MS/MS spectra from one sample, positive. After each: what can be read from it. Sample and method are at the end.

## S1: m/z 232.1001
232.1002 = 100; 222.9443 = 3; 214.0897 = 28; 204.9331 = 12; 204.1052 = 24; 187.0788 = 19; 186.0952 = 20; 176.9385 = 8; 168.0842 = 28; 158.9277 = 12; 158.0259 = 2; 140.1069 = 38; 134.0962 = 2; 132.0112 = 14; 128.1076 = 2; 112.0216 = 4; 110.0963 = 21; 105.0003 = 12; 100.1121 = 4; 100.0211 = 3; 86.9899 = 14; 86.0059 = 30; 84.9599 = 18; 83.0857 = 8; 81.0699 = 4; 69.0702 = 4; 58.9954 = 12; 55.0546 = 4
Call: Tentative composition C10H18NO3S+. Estimated probability 0.66. It comes off at 3.5 min.
Peak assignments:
232.1002: C10H18NO3S+ precursor
214.0897: C10H16NO2S+
204.1052: C9H18NO2S+
187.0788: C9H15O2S+
186.0952: C9H16NOS+
168.0842: C9H14NS+
140.1069: C8H14NO+
134.0962: C9H12N+
132.0112: C4H6NO2S+
128.1076: C7H14NO+
112.0216: C5H6NS+
110.0963: C7H12N+
105.0003: C3H5O2S+
100.1121: C6H14N+
100.0211: C4H6NS+
86.9899: C3H3OS+
86.0059: C3H4NS+
83.0857: C6H11+
81.0699: C6H9+
69.0702: C5H9+
58.9954: C2H3S+
55.0546: C4H7+
Possible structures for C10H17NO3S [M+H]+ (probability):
CCCCCC(=O)C1NC(C(=O)O)CS1 (in silico), p=0.17
something else, p=0.83

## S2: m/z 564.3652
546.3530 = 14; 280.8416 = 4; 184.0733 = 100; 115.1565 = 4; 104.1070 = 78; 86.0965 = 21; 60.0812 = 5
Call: [M+H]+ of PC 20:1, C28H54NO8P. Estimated probability 0.96. It comes off at 5.5 min.
Peak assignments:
546.3530: C28H53NO7P+
184.0733: C5H15NO4P+
104.1070: C5H14NO+
86.0965: C5H12N+
60.0812: C3H10N+

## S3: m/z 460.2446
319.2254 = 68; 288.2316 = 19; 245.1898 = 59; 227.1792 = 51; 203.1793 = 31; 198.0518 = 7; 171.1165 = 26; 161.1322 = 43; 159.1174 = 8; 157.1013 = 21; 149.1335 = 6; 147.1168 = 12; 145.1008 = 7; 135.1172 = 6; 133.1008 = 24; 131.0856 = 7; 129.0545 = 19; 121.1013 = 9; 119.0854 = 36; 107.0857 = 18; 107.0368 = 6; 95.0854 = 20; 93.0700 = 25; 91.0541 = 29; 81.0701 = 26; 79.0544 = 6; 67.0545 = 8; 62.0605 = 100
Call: [M+H]+ of LPE 17:4, C22H38NO7P (rule-based lipid annotation). It comes off at 4.6 min.
Peak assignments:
319.2254: C20H31O3+
288.2316: C19H30NO+
245.1898: C17H25O+
227.1792: C17H23+
203.1793: C15H23+
198.0518: C5H13NO5P+
171.1165: C13H15+
161.1322: C12H17+
159.1174: C12H15+
157.1013: C12H13+
147.1168: C11H15+
145.1008: C11H13+
135.1172: C10H15+
133.1008: C10H13+
131.0856: C10H11+
129.0545: C6H9O3+
121.1013: C9H13+
119.0854: C9H11+
107.0857: C8H11+
95.0854: C7H11+
93.0700: C7H9+
91.0541: C7H7+
81.0701: C6H9+
79.0544: C6H7+
67.0545: C5H7+
62.0605: C2H8NO+

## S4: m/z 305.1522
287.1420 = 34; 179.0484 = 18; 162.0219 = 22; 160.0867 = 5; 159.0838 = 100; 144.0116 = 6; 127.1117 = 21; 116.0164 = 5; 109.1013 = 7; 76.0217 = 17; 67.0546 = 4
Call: C13H25N2O4S+; most likely C13H24N2O4S as [M+H]+. No structure assigned. Likely class: Carboxylic acids and derivatives. Estimated probability 0.91. It comes off at 3.1 min.
Peak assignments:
287.1420: C13H23N2O3S+
179.0484: C5H11N2O3S+
162.0219: C5H8NO3S+
159.0838: C8H15OS+
144.0116: C5H6NO2S+
127.1117: C8H15O+
116.0164: C4H6NOS+
109.1013: C8H13+
76.0217: C2H6NS+
67.0546: C5H7+
Possible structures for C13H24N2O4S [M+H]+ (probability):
CCCCCC(=O)CCSCC(N)C(=O)NCC(=O)O (in silico), p=0.22
something else, p=0.78

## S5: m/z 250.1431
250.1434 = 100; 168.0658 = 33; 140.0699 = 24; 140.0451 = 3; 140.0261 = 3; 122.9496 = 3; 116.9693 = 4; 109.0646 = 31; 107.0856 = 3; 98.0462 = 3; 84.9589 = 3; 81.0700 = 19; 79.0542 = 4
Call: The ion is C14H20NO3+. Estimated probability 1.00. It comes off at 4.0 min.
Peak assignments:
250.1434: C14H20NO3+ precursor
168.0658: C8H10NO3+
140.0699: C7H10NO2+
109.0646: C7H9O+
107.0856: C8H11+
81.0700: C6H9+
79.0542: C6H7+

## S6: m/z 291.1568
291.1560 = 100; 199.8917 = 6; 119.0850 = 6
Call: The ion is C15H24NaO4+. This ion alone may not settle the call. Estimated probability 0.94. It comes off at 4.1 min.
Peak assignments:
291.1560: C15H24NaO4+ precursor
119.0850: C9H11+

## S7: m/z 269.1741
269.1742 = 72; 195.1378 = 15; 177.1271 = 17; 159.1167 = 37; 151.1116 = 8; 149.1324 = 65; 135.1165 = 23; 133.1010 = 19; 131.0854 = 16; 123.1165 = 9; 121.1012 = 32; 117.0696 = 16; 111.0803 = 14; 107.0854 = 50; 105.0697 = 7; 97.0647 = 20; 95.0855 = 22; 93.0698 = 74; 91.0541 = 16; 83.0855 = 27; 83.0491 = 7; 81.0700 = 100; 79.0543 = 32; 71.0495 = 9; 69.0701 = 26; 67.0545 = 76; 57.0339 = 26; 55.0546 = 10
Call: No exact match. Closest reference: Dodecanedioic acid, O=C(O)CCCCCCCCCCC(=O)O ([M+H-H2O]+ 213.1485), shifted by +56.0262 (+C3H4O). Ion formula C15H25O4+. The scaffold is a hypothesis. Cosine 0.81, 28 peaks. It comes off at 4.2 min.
Peak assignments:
269.1742: C15H25O4+ precursor
177.1271: C12H17O+
159.1167: C12H15+
151.1116: C10H15O+
149.1324: C11H17+
135.1165: C10H15+
133.1010: C10H13+
131.0854: C10H11+
123.1165: C9H15+
121.1012: C9H13+
117.0696: C9H9+
111.0803: C7H11O+
107.0854: C8H11+
105.0697: C8H9+
97.0647: C6H9O+
95.0855: C7H11+
93.0698: C7H9+
91.0541: C7H7+
83.0855: C6H11+
83.0491: C5H7O+
81.0700: C6H9+
79.0543: C6H7+
71.0495: C4H7O+
69.0701: C5H9+
67.0545: C5H7+
57.0339: C3H5O+
55.0546: C4H7+

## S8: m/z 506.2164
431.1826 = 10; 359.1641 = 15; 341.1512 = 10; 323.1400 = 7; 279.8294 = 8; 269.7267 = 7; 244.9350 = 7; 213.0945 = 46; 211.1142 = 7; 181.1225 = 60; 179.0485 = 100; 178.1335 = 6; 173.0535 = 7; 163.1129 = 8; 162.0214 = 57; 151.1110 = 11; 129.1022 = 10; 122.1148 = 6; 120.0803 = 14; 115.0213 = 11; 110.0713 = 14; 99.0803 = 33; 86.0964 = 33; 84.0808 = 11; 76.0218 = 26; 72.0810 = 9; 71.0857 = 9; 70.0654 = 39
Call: C21H36N3O9S+; most likely C21H35N3O9S as [M+H]+. No structure assigned. Estimated probability 0.93. It comes off at 3.1 min.
Peak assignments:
431.1826: C19H31N2O7S+
359.1641: C16H27N2O5S+
323.1400: C19H19N2O3+
213.0945: C11H17O2S+
211.1142: C12H19OS+
181.1225: C11H17O2+
178.1335: C10H16N3+
162.0214: C5H8NO3S+
151.1110: C10H15O+
129.1022: C6H13N2O+
120.0803: C8H10N+
115.0213: C5H7OS+
110.0713: C5H8N3+
99.0803: C6H11O+
86.0964: C5H12N+
84.0808: C5H10N+
76.0218: C2H6NS+
72.0810: C4H10N+
71.0857: C5H11+
70.0654: C4H8N+

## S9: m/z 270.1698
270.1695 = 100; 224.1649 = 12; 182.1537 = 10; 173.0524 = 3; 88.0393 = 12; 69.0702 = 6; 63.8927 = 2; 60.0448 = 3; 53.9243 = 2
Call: The ion is C14H24NO4+. Estimated probability 0.99. It comes off at 2.6 min.
Peak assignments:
270.1695: C14H24NO4+ precursor
224.1649: C13H22NO2+
182.1537: C11H20NO+
88.0393: C3H6NO2+
69.0702: C5H9+
60.0448: C2H6NO+
Possible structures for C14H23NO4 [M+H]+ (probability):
CC(C)=CCCC(C)=CCNC(CC(=O)O)C(=O)O, p=0.24
CCCCCC=CC=CCNC(CC(=O)O)C(=O)O, p=0.15
CC1C(N(CC(=O)O)CC(=O)O)CC2CC1C2(C)C, p=0.04
something else, p=0.57

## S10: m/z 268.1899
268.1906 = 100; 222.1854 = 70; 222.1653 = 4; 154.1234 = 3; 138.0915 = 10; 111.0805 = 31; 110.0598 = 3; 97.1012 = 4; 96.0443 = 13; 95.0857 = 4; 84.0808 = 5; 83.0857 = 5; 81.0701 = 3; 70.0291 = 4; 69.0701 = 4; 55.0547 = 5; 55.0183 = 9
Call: C15H26NO3+; most likely C15H25NO3 as [M+H]+. No structure assigned. Likely class: Carboxylic acids and derivatives. Estimated probability 0.84. It comes off at 5.5 min.
Peak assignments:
268.1906: C15H26NO3+ precursor
222.1854: C14H24NO+
154.1234: C9H16NO+
138.0915: C8H12NO+
111.0805: C7H11O+
110.0598: C6H8NO+
97.1012: C7H13+
96.0443: C5H6NO+
95.0857: C7H11+
84.0808: C5H10N+
83.0857: C6H11+
81.0701: C6H9+
70.0291: C3H4NO+
69.0701: C5H9+
55.0547: C4H7+
55.0183: C3H3O+

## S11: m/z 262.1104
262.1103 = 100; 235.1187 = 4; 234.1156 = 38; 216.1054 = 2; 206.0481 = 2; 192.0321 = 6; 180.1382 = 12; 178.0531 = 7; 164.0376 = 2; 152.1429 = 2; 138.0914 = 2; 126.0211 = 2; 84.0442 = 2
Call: Level 4: C11H19NO4S | [M+H]+. It comes off at 2.9 min.
Peak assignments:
262.1103: C11H20NO4S+ precursor
234.1156: C10H20NO3S+
216.1054: C10H18NO2S+
206.0481: C7H12NO4S+
192.0321: C6H10NO4S+
180.1382: C11H18NO+
178.0531: C6H12NO3S+
164.0376: C5H10NO3S+
152.1429: C10H18N+
138.0914: C8H12NO+
126.0211: C2H8NO3S+
84.0442: C4H6NO+

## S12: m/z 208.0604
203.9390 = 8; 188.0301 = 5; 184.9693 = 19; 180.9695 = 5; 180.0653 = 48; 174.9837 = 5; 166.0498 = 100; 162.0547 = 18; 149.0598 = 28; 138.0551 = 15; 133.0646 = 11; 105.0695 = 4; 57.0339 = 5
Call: The ion is C10H10NO4+. Estimated probability 0.99. It comes off at 2.6 min.
Peak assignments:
180.0653: C9H10NO3+
166.0498: C8H8NO3+
162.0547: C9H8NO2+
149.0598: C9H9O2+
138.0551: C7H8NO2+
133.0646: C9H9O+
105.0695: C8H9+
57.0339: C3H5O+

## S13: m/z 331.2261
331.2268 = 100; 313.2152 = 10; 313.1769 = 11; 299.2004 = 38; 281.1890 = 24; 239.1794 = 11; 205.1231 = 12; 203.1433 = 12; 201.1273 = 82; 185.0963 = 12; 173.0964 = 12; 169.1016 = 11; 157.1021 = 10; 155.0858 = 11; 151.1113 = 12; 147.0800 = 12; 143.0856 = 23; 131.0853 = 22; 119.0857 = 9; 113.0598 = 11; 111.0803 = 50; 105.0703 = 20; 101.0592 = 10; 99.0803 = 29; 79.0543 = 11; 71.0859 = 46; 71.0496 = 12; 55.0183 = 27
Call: The ion is C21H31O3+. Estimated probability 1.00. It comes off at 5.5 min.
Peak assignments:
331.2268: C21H31O3+ precursor
313.2152: C21H29O2+
299.2004: C20H27O2+
281.1890: C20H25O+
239.1794: C18H23+
205.1231: C13H17O2+
203.1433: C14H19O+
201.1273: C14H17O+
185.0963: C13H13O+
173.0964: C12H13O+
169.1016: C13H13+
157.1021: C12H13+
155.0858: C12H11+
151.1113: C10H15O+
147.0800: C10H11O+
143.0856: C11H11+
131.0853: C10H11+
119.0857: C9H11+
113.0598: C6H9O2+
111.0803: C7H11O+
105.0703: C8H9+
101.0592: C5H9O2+
99.0803: C6H11O+
79.0543: C6H7+
71.0859: C5H11+
71.0496: C4H7O+
55.0183: C3H3O+

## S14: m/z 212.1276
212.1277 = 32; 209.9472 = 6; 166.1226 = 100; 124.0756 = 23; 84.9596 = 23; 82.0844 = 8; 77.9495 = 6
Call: The ion is C11H18NO3+. Estimated probability 0.91. It comes off at 3.3 min.
Peak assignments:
212.1277: C11H18NO3+ precursor
166.1226: C10H16NO+
124.0756: C7H10NO+

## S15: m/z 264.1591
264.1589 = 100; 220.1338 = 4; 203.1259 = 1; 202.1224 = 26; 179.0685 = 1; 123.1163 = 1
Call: C15H22NO3+; most likely C15H21NO3 as [M+H]+. No structure assigned. Estimated probability 0.76. It comes off at 2.7 min.
Peak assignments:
264.1589: C15H22NO3+ precursor
220.1338: C13H18NO2+
202.1224: C13H16NO+
123.1163: C9H15+

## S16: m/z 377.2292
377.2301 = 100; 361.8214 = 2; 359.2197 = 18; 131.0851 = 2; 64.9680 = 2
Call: The ion is C20H34NaO5+. Estimated probability 0.98. It comes off at 4.4 min.
Peak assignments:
377.2301: C20H34NaO5+ precursor
359.2197: C20H32NaO4+
131.0851: C10H11+

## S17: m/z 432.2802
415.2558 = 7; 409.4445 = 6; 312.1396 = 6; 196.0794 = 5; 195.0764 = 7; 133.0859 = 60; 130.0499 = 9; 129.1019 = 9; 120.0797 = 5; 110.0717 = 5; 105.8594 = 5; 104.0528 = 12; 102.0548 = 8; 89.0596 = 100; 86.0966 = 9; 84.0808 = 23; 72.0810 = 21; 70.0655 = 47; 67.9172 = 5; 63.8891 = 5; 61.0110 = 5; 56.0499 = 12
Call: The ion is C18H42NO10+. Estimated probability 1.00. It comes off at 2.6 min.
Peak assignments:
133.0859: C6H13O3+
89.0596: C4H9O2+

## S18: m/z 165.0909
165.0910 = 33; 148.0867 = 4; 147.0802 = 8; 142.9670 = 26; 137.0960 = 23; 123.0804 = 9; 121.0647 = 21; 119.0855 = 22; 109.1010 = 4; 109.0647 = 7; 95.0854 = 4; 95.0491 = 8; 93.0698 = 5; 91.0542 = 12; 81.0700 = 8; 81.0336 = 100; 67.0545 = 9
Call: The ion is C10H13O2+. Estimated probability 1.00. It comes off at 3.5 min.
Peak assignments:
165.0910: C10H13O2+ precursor
147.0802: C10H11O+
137.0960: C9H13O+
123.0804: C8H11O+
121.0647: C8H9O+
119.0855: C9H11+
109.1010: C8H13+
109.0647: C7H9O+
95.0854: C7H11+
95.0491: C6H7O+
93.0698: C7H9+
91.0542: C7H7+
81.0700: C6H9+
81.0336: C5H5O+
67.0545: C5H7+

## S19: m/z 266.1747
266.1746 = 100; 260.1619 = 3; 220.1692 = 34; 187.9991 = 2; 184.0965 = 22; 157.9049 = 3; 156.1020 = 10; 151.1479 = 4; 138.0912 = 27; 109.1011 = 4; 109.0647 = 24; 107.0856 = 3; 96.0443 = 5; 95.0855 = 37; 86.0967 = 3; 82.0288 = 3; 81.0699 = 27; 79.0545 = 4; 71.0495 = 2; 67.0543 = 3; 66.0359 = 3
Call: The ion is C15H24NO3+. Estimated probability 0.99. It comes off at 5.2 min.
Peak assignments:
266.1746: C15H24NO3+ precursor
220.1692: C14H22NO+
184.0965: C9H14NO3+
156.1020: C8H14NO2+
151.1479: C11H19+
138.0912: C8H12NO+
109.1011: C8H13+
109.0647: C7H9O+
107.0856: C8H11+
96.0443: C5H6NO+
95.0855: C7H11+
86.0967: C5H12N+
82.0288: C4H4NO+
81.0699: C6H9+
79.0545: C6H7+
71.0495: C4H7O+
67.0543: C5H7+

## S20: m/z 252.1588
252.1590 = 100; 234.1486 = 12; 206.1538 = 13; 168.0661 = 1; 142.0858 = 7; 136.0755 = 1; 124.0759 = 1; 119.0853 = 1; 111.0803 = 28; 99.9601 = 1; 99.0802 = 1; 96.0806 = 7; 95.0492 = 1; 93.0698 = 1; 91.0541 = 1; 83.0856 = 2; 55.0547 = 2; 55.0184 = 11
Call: C14H22NO3+; most likely C14H21NO3 as [M+H]+. No structure assigned. Estimated probability 0.82. It comes off at 4.3 min.
Peak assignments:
252.1590: C14H22NO3+ precursor
234.1486: C14H20NO2+
206.1538: C13H20NO+
168.0661: C8H10NO3+
142.0858: C7H12NO2+
136.0755: C8H10NO+
124.0759: C7H10NO+
119.0853: C9H11+
111.0803: C7H11O+
99.0802: C6H11O+
96.0806: C6H10N+
95.0492: C6H7O+
93.0698: C7H9+
91.0541: C7H7+
83.0856: C6H11+
55.0547: C4H7+
55.0184: C3H3O+

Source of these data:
Organism: Mus musculus
Mass spectrometer: Q Exactive
Study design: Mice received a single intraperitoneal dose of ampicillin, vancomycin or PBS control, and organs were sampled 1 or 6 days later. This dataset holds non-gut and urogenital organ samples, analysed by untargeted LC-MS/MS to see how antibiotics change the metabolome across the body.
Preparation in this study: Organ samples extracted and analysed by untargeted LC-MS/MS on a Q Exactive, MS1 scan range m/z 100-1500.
This injection: material: thymus; sex: female
Data set: ABX 3D Mouse Plates 22-28
Tags: 3DMouse
